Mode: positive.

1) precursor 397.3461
69.0706 <100> "C5H9+"
81.0704 <30> "C6H9+"
95.0859 <51> "C7H11+"
109.1015 <63> "C8H13+"
121.1013 <65> "C9H13+"
123.1169 <25> "C9H15+"
135.1168 <30> "C10H15+"
145.1012 <25> "C11H13+"
147.1168 <63> "C11H15+"
149.1325 <35> "C11H17+"
159.1168 <33> "C12H15+"
161.1324 <74> "C12H17+"
173.1325 <33> "C13H17+"
175.1481 <28> "C13H19+"
201.1636 <32> "C15H21+ loss of C13H24O"
227.1792 <34> "C17H23+ loss of C11H22O"
257.2261 <35> "C19H29+ loss of C9H16O"
269.2260 <68> "C20H29+ loss of C8H16O"
271.2416 <34>
287.2368 <67> "C20H31O+ loss of C8H14"
379.3351 <61>
397.3460 <68> "precursor"
What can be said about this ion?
The ion is C28H45O+. Confidence 1.00. It comes off at 15.1 min.

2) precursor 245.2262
67.0550 <9> "C5H7+ loss of C13H22"
69.0706 <6> "C5H9+ loss of C13H20"
81.0705 <11> "C6H9+ loss of C12H20"
91.0547 <5> "C7H7+ loss of C11H22"
93.0703 <8> "C7H9+ loss of C11H20"
95.0860 <14> "C7H11+ loss of C11H18"
105.0702 <6> "C8H9+ loss of C10H20"
107.0859 <9> "C8H11+ loss of C10H18"
109.1014 <9> "C8H13+ loss of C10H16"
119.0857 <13> "C9H11+ loss of C9H18"
121.1014 <19> "C9H13+ loss of C9H16"
123.1170 <6> "C9H15+ loss of C9H14"
133.1012 <23> "C10H13+ loss of C8H16"
135.1169 <9> "C10H15+ loss of C8H14"
137.1324 <4> "C10H17+ loss of C8H12"
147.1168 <19> "C11H15+ loss of C7H14"
149.1325 <11> "C11H17+ loss of C7H12"
161.1325 <33> "C12H17+ loss of C6H12"
163.1481 <16> "C12H19+ loss of C6H10"
175.1481 <19> "C13H19+ loss of C5H10"
189.1638 <9> "C14H21+ loss of C4H8"
245.2263 <100> "precursor"
What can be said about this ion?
The ion is C18H29+. Possibly formed in the source. Confidence 1.00. It comes off at 15.2 min.

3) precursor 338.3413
55.0550 <2> "C4H7+"
56.0503 <3> "C3H6N+"
57.0706 <2> "C4H9+"
60.0451 <21> "C2H6NO+"
67.0549 <6> "C5H7+"
69.0705 <5> "C5H9+"
70.0658 <2> "C4H8N+"
71.0861 <2> "C5H11+"
81.0704 <9> "C6H9+"
83.0860 <6> "C6H11+"
93.0703 <2> "C7H9+"
95.0860 <11> "C7H11+"
97.1016 <3> "C7H13+"
107.0858 <1> "C8H11+"
109.1015 <6> "C8H13+"
111.1171 <1> "C8H15+"
121.1013 <3> "C9H13+"
123.1170 <2> "C9H15+"
135.1167 <2> "C10H15+"
308.3308 <7>
320.3307 <9>
338.3411 <100> "precursor"
What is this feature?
The ion is C22H44NO+. Confidence 1.00. It comes off at 15.1 min.

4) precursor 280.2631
67.0550 <21> "C5H7+"
69.0706 <44> "C5H9+"
81.0704 <54> "C6H9+ loss of C12H25NO"
83.0861 <49> "C6H11+ loss of C12H23NO"
95.0859 <64> "C7H11+ loss of C11H23NO"
97.1016 <47> "C7H13+ loss of C11H21NO"
107.0859 <17> "C8H11+ loss of C10H23NO"
109.1015 <59> "C8H13+ loss of C10H21NO"
114.0915 <20> "C6H12NO+ loss of C12H22"
121.1014 <24> "C9H13+ loss of C9H21NO"
123.1170 <38> "C9H15+ loss of C9H19NO"
128.1072 <25> "C7H14NO+ loss of C11H20"
135.1169 <24> "C10H15+ loss of C8H19NO"
137.1326 <23> "C10H17+ loss of C8H17NO"
149.0232 <64>
149.1324 <34> "C11H17+ loss of C7H17NO"
150.0267 <62>
163.1481 <20> "C12H19+ loss of C6H15NO"
175.1479 <18>
245.2262 <73> "C18H29+ loss of H2O + NH3"
263.2366 <100> "C18H31O+ loss of NH3"
280.2631 <71> "precursor"
Annotation?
The ion is C18H34NO+. Possibly formed in the source. Confidence 0.97. It comes off at 15.1 min.

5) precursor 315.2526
69.0705 <5> "C5H9+"
80.9484 <6>
81.0704 <11> "C6H9+"
97.0652 <4> "C6H9O+"
97.1016 <5> "C7H13+"
107.0859 <3> "C8H11+"
111.1171 <7> "C8H15+"
121.1013 <43> "C9H13+ loss of C9H22O4"
131.0855 <6> "C10H11+ loss of C8H24O4"
139.1116 <94> "C9H15O+ loss of C9H20O3"
149.0959 <13> "C10H13O+ loss of C8H22O3"
157.1222 <15> "C9H17O2+ loss of C9H18O2"
167.1066 <8> "C10H15O2+ loss of C8H20O2"
185.1171 <11> "C10H17O3+ loss of C8H18O"
203.1276 <100> "C10H19O4+ loss of C8H16"
259.1900 <6> "C14H27O4+ loss of C4H8"
What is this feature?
Putatively Dibutyl sebacate (C18H34O4, [M+H]+): CCCCOC(=O)CCCCCCCCC(=O)OCCCC. It comes off at 15.0 min.

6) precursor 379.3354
81.0704 <11> "C6H9+"
95.0859 <21> "C7H11+"
107.0858 <8> "C8H11+"
109.1014 <16> "C8H13+"
121.1013 <13> "C9H13+"
123.1169 <10> "C9H15+"
133.1012 <8> "C10H13+"
135.1168 <9> "C10H15+"
147.1168 <9> "C11H15+"
149.1324 <9> "C11H17+"
161.1324 <10> "C12H17+"
163.1481 <8> "C12H19+"
173.1324 <9> "C13H17+"
175.1481 <18> "C13H19+"
189.1636 <12> "C14H21+ loss of C14H22"
203.1793 <14> "C15H23+ loss of C13H20"
255.2104 <8> "C19H27+ loss of C9H16"
269.2260 <21> "C20H29+ loss of C8H14"
287.2366 <18>
297.2573 <10>
309.2572 <11>
379.3354 <100> "precursor"
Which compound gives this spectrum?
The ion is C28H43+. Confidence 0.93. It comes off at 15.1 min.

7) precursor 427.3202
57.0706 <23> "C4H9+"
69.0706 <60> "C5H9+"
71.0861 <22> "C5H11+"
81.0704 <48> "C6H9+"
95.0859 <63> "C7H11+"
107.0857 <25> "C8H11+"
109.1014 <100> "C8H13+"
111.1170 <18> "C8H15+"
121.1013 <65> "C9H13+"
123.1169 <44> "C9H15+"
137.1323 <20> "C10H17+"
139.1117 <35> "C9H15O+"
147.0802 <19> "C10H11O+"
147.1168 <18> "C11H15+"
197.1324 <20> "C15H17+"
203.1279 <37>
275.2002 <20> "C18H27O2+ loss of C10H16O"
287.2009 <29> "C19H27O2+ loss of C9H16O"
289.1795 <31> "C18H25O3+ loss of C10H18"
391.2987 <39>
409.3093 <35>
427.3207 <77> "precursor"
What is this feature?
The ion is C28H43O3+. Confidence 1.00. It comes off at 15.3 min.

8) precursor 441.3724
69.0705 <17> "C5H9+"
81.0705 <24> "C6H9+"
95.0495 <20> "C6H7O+"
95.0860 <46> "C7H11+"
107.0859 <24> "C8H11+"
109.1014 <41> "C8H13+"
121.1013 <100> "C9H13+"
123.1169 <54> "C9H15+"
133.1012 <20> "C10H13+"
135.1168 <22> "C10H15+"
147.1166 <28> "C11H15+"
149.1324 <32> "C11H17+"
161.1325 <52> "C12H17+"
163.1479 <18> "C12H19+"
175.1482 <37> "C13H19+"
187.1479 <29> "C14H19+"
189.1636 <22> "C14H21+"
191.1792 <16> "C14H23+"
217.1586 <17> "C15H21O+"
235.1689 <25> "C15H23O2+"
423.3611 <32>
441.3734 <29> "precursor"
Best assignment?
The ion is C30H49O2+. Likely class: Prenol lipids. Confidence 1.00. It comes off at 15.0 min.

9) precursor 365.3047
55.0550 <26> "C4H7+"
57.0343 <28> "C3H5O+"
57.0707 <17> "C4H9+"
67.0549 <56> "C5H7+"
69.0705 <72> "C5H9+"
79.0548 <17> "C6H7+"
81.0704 <90> "C6H9+"
83.0861 <62> "C6H11+"
93.0704 <30> "C7H9+"
95.0860 <100> "C7H11+"
97.0652 <37> "C6H9O+"
97.1016 <38> "C7H13+"
107.0859 <27> "C8H11+"
109.1015 <56> "C8H13+"
119.0858 <17> "C9H11+"
121.1014 <34> "C9H13+"
123.1170 <27> "C9H15+"
129.0547 <52>
133.1012 <27> "C10H13+"
135.1168 <22> "C10H15+"
161.1324 <22> "C12H17+"
365.3045 <40> "precursor"
Which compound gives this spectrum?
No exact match. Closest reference: FA 18:1;O2 ([M+H-H2O]+ 297.2424), shifted by +68.0626 (+C5H8). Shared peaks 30, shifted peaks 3. That gives C23H41O3+. Treat the relationship as a lead only. It comes off at 15.0 min.

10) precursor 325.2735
57.0706 <17> "C4H9+"
67.0549 <33> "C5H7+"
69.0705 <24> "C5H9+"
71.0861 <15> "C5H11+"
81.0704 <60> "C6H9+"
83.0861 <25> "C6H11+"
85.1017 <16> "C6H13+"
95.0859 <100> "C7H11+"
97.1015 <21> "C7H13+"
109.1014 <73> "C8H13+"
113.0964 <15> "C7H13O+"
121.1014 <25> "C9H13+"
123.1170 <29> "C9H15+"
125.0961 <15> "C8H13O+"
133.1012 <13> "C10H13+ loss of C10H24O3"
135.1167 <15> "C10H15+ loss of C10H22O3"
137.1323 <16> "C10H17+ loss of C10H20O3"
149.1323 <16> "C11H17+ loss of C9H20O3"
223.0753 <14>
279.2316 <30> "C18H31O2+ loss of C2H6O"
279.2681 <24> "C19H35O+ loss of CH2O2"
325.2729 <12> "precursor"
What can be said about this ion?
The ion is C20H37O3+. Confidence 1.00. It comes off at 15.5 min.

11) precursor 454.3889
60.0815 <15> "C3H10N+"
85.0289 <100> "C4H5O2+"
144.1018 <3>
454.3886 <37> "precursor"
Annotation?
Level 3: CAR 20:1 | C27H51NO4 | [M+H]+. It comes off at 15.2 min.

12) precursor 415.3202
69.0705 <26> "C5H9+"
81.0704 <49> "C6H9+"
83.0860 <30> "C6H11+"
95.0860 <59> "C7H11+"
97.1015 <56> "C7H13+"
107.0859 <25> "C8H11+"
109.1016 <48> "C8H13+"
123.1170 <26> "C9H15+"
125.0965 <25> "C8H13O+"
133.1013 <24> "C10H13+"
142.0499 <29>
143.0855 <25> "C11H11+"
145.1011 <42> "C11H13+"
154.0498 <39>
190.0709 <28>
191.1067 <25> "C12H15O2+"
193.1951 <72> "C14H25+"
351.3045 <53> "C26H39+ loss of CH2O2 + H2O"
369.3145 <28>
379.2987 <65>
397.3099 <100> "C27H41O2+ loss of H2O"
415.3202 <51> "precursor"
What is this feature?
The ion is C27H43O3+. Confidence 0.99. It comes off at 15.3 min.

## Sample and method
Species named by the depositors: Bathymodiolus antarcticus|1684310
MS platform: Q Exactive
Preparation in this study: Gill filament tissue extracts analysed by UPLC-MS/MS on a Q Exactive.
Material: gill filament
Dataset: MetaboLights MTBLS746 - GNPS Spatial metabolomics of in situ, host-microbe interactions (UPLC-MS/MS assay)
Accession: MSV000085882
